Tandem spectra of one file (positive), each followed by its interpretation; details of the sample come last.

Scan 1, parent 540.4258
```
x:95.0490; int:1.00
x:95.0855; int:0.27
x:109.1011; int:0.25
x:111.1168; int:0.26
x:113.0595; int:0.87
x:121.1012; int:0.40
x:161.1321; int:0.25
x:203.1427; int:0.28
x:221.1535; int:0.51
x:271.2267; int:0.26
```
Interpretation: Best ion formula, uncertain: C31H58NO6+. (p = 0.77). tR 11.5 min.
Peak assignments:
- 95.0490: C6H7O+
- 95.0855: C7H11+
- 109.1011: C8H13+
- 111.1168: C8H15+
- 113.0595: C6H9O2+
- 121.1012: C9H13+
- 161.1321: C12H17+
- 203.1427: C14H19O+
- 221.1535: C14H21O2+
- 271.2267: C16H31O3+

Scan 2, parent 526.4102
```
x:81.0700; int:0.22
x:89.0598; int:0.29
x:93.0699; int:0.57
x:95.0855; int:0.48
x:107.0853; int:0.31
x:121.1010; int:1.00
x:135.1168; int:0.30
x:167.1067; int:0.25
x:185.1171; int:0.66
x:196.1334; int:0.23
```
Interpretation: Best ion formula, uncertain: C30H56NO6+. (p = 0.81). tR 11.5 min.
Peak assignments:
- 81.0700: C6H9+
- 93.0699: C7H9+
- 95.0855: C7H11+
- 107.0853: C8H11+
- 121.1010: C9H13+
- 135.1168: C10H15+
- 167.1067: C10H15O2+
- 185.1171: C10H17O3+
- 196.1334: C11H18NO2+

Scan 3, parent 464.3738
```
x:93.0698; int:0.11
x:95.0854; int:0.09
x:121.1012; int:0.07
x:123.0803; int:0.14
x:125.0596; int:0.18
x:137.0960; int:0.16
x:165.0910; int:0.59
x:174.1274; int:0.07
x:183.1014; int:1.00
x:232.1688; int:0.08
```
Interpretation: The ion is C28H50NO4+. (p = 0.91). tR 11.5 min.
Peak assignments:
- 93.0698: C7H9+
- 95.0854: C7H11+
- 121.1012: C9H13+
- 123.0803: C8H11O+
- 125.0596: C7H9O2+
- 137.0960: C9H13O+
- 165.0910: C10H13O2+
- 174.1274: C12H16N+
- 183.1014: C10H15O3+
- 232.1688: C15H22NO+

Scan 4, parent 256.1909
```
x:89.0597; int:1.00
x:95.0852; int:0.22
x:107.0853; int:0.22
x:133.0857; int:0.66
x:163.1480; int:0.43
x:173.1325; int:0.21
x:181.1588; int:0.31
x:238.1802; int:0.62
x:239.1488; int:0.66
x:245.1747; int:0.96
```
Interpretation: The ion is C14H26NO3+. (p = 0.99). tR 11.6 min.
Peak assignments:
- 95.0852: C7H11+ loss of C7H15NO3
- 107.0853: C8H11+ loss of C6H15NO3
- 163.1480: C12H19+ loss of C2H7NO3
- 173.1325: C13H17+ loss of CH9NO3
- 181.1588: C12H21O+ loss of C2H5NO2
- 238.1802: C14H24NO2+ loss of H2O

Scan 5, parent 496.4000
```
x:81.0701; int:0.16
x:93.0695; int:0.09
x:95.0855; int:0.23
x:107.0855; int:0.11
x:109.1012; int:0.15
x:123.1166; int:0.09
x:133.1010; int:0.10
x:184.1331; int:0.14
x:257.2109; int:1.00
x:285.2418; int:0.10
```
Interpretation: The ion is C29H54NO5+. (p = 0.95). tR 11.6 min.
Peak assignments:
- 81.0701: C6H9+
- 93.0695: C7H9+
- 95.0855: C7H11+
- 107.0855: C8H11+
- 109.1012: C8H13+
- 123.1166: C9H15+
- 133.1010: C10H13+
- 184.1331: C10H18NO2+
- 257.2109: C15H29O3+
- 285.2418: C17H33O3+

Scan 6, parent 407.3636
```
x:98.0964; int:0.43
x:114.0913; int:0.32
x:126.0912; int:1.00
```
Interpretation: The ion is C25H47N2O2+. (p = 0.99). tR 11.7 min.
Peak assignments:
- 98.0964: C6H12N+
- 114.0913: C6H12NO+
- 126.0912: C7H12NO+

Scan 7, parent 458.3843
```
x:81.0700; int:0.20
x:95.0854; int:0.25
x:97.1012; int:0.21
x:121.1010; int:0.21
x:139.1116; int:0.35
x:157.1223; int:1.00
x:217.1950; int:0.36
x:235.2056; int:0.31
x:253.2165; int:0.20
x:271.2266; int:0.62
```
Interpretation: The ion is C26H52NO5+. (p = 1.00). tR 11.7 min.
Peak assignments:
- 81.0700: C6H9+
- 95.0854: C7H11+
- 97.1012: C7H13+
- 121.1010: C9H13+
- 139.1116: C9H15O+
- 157.1223: C9H17O2+
- 217.1950: C16H25+
- 235.2056: C16H27O+
- 253.2165: C16H29O2+
- 271.2266: C16H31O3+ loss of C10H21NO2

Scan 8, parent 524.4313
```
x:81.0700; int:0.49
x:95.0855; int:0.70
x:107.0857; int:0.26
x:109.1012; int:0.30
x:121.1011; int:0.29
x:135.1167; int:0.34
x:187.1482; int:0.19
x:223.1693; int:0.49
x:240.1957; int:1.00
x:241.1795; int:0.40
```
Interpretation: Best ion formula, uncertain: C31H58NO5+. (p = 0.90). tR 11.8 min.
Peak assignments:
- 81.0700: C6H9+
- 95.0855: C7H11+
- 107.0857: C8H11+
- 109.1012: C8H13+
- 121.1011: C9H13+
- 135.1167: C10H15+
- 187.1482: C14H19+
- 223.1693: C14H23O2+
- 240.1957: C14H26NO2+
- 241.1795: C14H25O3+

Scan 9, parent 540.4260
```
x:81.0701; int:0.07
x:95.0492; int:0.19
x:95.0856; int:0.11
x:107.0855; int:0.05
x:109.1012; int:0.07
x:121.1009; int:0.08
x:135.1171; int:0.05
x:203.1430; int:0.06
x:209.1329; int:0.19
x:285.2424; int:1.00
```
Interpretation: Best ion formula, uncertain: C31H58NO6+. (p = 0.81). tR 11.8 min.
Peak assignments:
- 81.0701: C6H9+
- 95.0492: C6H7O+
- 95.0856: C7H11+
- 107.0855: C8H11+
- 109.1012: C8H13+
- 121.1009: C9H13+
- 135.1171: C10H15+
- 203.1430: C14H19O+
- 209.1329: C16H17+
- 285.2424: C17H33O3+

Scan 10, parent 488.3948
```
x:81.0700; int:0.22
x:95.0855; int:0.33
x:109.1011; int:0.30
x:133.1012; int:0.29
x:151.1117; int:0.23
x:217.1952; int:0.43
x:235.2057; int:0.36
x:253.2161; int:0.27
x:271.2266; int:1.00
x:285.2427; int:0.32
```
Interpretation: The ion is C27H54NO6+. (p = 0.98). tR 11.8 min.
Peak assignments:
- 81.0700: C6H9+
- 95.0855: C7H11+
- 109.1011: C8H13+
- 133.1012: C10H13+
- 151.1117: C10H15O+
- 217.1952: C16H25+
- 235.2057: C16H27O+
- 253.2161: C16H29O2+
- 271.2266: C16H31O3+
- 285.2427: C17H33O3+

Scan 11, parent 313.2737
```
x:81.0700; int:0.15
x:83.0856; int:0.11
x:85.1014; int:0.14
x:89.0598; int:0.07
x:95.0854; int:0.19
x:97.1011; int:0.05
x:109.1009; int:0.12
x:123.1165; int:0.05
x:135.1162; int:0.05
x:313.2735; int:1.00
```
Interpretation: The ion is C19H37O3+. (p = 1.00). tR 11.8 min.
Peak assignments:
- 81.0700: C6H9+
- 83.0856: C6H11+
- 85.1014: C6H13+
- 95.0854: C7H11+
- 97.1011: C7H13+
- 109.1009: C8H13+
- 123.1165: C9H15+ loss of C10H22O3
- 135.1162: C10H15+ loss of C9H22O3
- 313.2735: C19H37O3+ (precursor)

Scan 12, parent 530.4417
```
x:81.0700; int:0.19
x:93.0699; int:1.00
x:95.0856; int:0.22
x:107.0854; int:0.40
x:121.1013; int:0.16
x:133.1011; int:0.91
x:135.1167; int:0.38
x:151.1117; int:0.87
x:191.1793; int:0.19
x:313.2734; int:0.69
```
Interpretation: Ion C30H60NO6+, likely [M+NH4]+ of C30H56O6; structure open. (p = 0.96). tR 11.9 min.
Peak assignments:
- 81.0700: C6H9+
- 93.0699: C7H9+
- 95.0856: C7H11+
- 107.0854: C8H11+
- 121.1013: C9H13+
- 133.1011: C10H13+
- 135.1167: C10H15+
- 151.1117: C10H15O+
- 191.1793: C14H23+
- 313.2734: C19H37O3+

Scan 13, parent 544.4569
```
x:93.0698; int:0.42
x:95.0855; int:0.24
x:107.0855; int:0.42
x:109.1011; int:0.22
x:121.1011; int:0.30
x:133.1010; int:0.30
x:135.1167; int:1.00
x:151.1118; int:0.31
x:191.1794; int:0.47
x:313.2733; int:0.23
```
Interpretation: Best ion formula, uncertain: C31H62NO6+. (p = 0.72). tR 12.0 min.
Peak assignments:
- 93.0698: C7H9+
- 95.0855: C7H11+
- 107.0855: C8H11+
- 109.1011: C8H13+
- 121.1011: C9H13+
- 133.1010: C10H13+
- 135.1167: C10H15+
- 151.1118: C10H15O+
- 191.1794: C14H23+
- 313.2733: C19H37O3+

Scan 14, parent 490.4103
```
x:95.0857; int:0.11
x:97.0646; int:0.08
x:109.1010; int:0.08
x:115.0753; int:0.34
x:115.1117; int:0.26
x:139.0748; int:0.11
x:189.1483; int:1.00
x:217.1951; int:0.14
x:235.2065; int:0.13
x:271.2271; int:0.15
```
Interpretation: Ion C27H56NO6+, likely [M+NH4]+ of C27H52O6; structure open. (p = 0.98). tR 12.0 min.
Peak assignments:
- 95.0857: C7H11+
- 97.0646: C6H9O+
- 109.1010: C8H13+
- 115.0753: C6H11O2+
- 115.1117: C7H15O+
- 139.0748: C8H11O2+
- 189.1483: C10H21O3+
- 217.1951: C16H25+
- 235.2065: C16H27O+
- 271.2271: C16H31O3+

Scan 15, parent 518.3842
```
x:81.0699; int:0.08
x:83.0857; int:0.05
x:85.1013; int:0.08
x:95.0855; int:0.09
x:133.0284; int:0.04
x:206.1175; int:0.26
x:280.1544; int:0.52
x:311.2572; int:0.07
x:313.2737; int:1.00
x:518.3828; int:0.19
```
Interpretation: Best ion formula, uncertain: C31H52NO5+. (p = 0.81). tR 12.1 min.
Peak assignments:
- 81.0699: C6H9+
- 83.0857: C6H11+
- 85.1013: C6H13+
- 95.0855: C7H11+
- 133.0284: C8H5O2+
- 206.1175: C12H16NO2+
- 280.1544: C15H22NO4+
- 311.2572: C19H35O3+
- 313.2737: C19H37O3+
- 518.3828: C31H52NO5+ (precursor)

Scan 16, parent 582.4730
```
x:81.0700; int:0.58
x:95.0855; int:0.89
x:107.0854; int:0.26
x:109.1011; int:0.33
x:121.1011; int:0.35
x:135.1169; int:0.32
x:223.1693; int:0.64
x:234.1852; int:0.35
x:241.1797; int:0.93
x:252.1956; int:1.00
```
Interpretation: Best ion formula, uncertain: C34H64NO6+. (p = 0.87). tR 12.1 min.
Peak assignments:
- 81.0700: C6H9+
- 95.0855: C7H11+
- 107.0854: C8H11+
- 109.1011: C8H13+
- 121.1011: C9H13+
- 135.1169: C10H15+
- 223.1693: C14H23O2+
- 234.1852: C15H24NO+
- 241.1797: C14H25O3+
- 252.1956: C15H26NO2+

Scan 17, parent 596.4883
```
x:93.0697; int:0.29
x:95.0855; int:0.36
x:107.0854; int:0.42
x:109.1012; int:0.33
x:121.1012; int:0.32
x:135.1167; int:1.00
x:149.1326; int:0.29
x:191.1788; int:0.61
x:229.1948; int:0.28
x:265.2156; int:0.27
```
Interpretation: Best ion formula, uncertain: C35H66NO6+. (p = 0.72). tR 12.2 min.
Peak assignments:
- 93.0697: C7H9+
- 95.0855: C7H11+
- 107.0854: C8H11+
- 109.1012: C8H13+
- 121.1012: C9H13+
- 135.1167: C10H15+
- 149.1326: C11H17+
- 191.1788: C14H23+
- 229.1948: C17H25+
- 265.2156: C17H29O2+

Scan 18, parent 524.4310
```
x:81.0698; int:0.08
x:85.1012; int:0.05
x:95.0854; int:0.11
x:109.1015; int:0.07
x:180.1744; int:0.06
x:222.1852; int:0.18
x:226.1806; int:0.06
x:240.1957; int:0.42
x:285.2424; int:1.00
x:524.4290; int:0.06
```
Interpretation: Best ion formula, uncertain: C31H58NO5+. (p = 0.83). tR 12.2 min.
Peak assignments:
- 81.0698: C6H9+
- 85.1012: C6H13+
- 95.0854: C7H11+
- 109.1015: C8H13+
- 180.1744: C12H22N+
- 222.1852: C14H24NO+
- 226.1806: C13H24NO2+
- 240.1957: C14H26NO2+
- 285.2424: C17H33O3+
- 524.4290: C31H58NO5+ (precursor)

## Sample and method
Source given for the study: environmental samples
Mass spectrometer: Q Exactive
Preparation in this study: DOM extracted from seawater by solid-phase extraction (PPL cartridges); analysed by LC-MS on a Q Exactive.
Run details: method: Q Exactive LC-MS; extract: solid-phase extraction (PPL); material: coral reef seawater dissolved organic matter; setting: coral reef
Study: DOM - Curacao Coral Reef
